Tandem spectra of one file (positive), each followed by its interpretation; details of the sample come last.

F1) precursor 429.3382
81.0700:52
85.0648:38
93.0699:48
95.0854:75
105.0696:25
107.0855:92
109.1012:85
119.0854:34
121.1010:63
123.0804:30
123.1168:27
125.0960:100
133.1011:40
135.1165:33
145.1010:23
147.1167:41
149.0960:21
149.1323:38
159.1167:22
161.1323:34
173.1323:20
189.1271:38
Formula only (level 4): ion C28H45O3+; adduct uncertain. Retention 412 s.

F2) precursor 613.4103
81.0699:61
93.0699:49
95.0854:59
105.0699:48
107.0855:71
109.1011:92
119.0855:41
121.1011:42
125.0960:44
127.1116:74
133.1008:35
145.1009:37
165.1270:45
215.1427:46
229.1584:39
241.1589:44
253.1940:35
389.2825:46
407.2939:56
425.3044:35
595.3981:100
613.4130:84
Ion formula C37H57O7+; adduct and structure open. Retention 377 s.

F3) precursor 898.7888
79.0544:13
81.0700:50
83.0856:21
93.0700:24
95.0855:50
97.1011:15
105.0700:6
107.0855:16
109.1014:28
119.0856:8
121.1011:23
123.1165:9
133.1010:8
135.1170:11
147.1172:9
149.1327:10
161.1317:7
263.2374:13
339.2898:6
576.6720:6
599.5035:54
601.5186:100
triacylglycerol; TG 54:5; C57H100O6; [M+NH4]+. Retention 534 s.

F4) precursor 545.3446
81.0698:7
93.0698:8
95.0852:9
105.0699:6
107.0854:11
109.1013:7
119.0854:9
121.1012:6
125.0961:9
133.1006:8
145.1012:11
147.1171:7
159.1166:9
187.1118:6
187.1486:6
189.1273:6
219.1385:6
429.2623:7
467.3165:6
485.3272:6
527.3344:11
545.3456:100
C30H50NaO7+; most likely C30H50O7 as [M+Na]+. No structure assigned. Retention 346 s.

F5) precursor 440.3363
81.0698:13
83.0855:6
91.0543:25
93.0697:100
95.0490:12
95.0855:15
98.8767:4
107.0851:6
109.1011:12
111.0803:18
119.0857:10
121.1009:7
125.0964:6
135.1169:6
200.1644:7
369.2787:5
Fragments: 111.0803 C7H11O+, 95.0855 C7H11+, 95.0490 C6H7O+, 93.0697 C7H9+, 91.0543 C7H7+, 81.0698 C6H9+. Tentative composition C25H46NO5+. Retention 420 s.

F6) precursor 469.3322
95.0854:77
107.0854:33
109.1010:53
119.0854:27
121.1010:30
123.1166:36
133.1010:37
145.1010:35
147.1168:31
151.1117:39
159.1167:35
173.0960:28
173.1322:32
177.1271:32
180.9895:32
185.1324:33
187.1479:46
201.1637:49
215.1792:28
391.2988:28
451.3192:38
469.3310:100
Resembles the [M+H-H2O]+ spectrum of Alisol B 23-acetate (CC(=O)OC(CC(C)C1=C2CC(O)C3C4(C)CCC(=O)C(C)(C)C4CCC3(C)C2(C)CC1)C1OC1(C)C, m/z 497.3625); the precursor differs by -C2H4. That gives C30H45O4+. The scaffold is a hypothesis. Retention 403 s.

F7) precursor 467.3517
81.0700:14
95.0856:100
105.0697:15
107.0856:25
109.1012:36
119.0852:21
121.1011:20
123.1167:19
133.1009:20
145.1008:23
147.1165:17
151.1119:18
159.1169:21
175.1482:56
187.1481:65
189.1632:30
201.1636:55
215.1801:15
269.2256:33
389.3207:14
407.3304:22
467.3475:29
Ion formula C31H47O3+; adduct and structure open. Retention 472 s.

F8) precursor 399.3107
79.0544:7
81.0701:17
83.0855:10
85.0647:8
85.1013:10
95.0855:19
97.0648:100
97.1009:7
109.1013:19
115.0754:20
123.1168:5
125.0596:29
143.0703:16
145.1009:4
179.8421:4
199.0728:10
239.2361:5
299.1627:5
Fragment formulas: 125.0596 C7H9O2+, 115.0754 C6H11O2+, 97.0648 C6H9O+. Tentative composition C23H43O5+. Retention 461 s.

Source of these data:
Study organism: Homo sapiens
Instrument: Q Exactive
Preparation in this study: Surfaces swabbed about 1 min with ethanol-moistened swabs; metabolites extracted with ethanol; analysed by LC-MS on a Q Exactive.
Setting: house
Extract: ethanol
Material: surface swab
Title: Homechem LCMS data
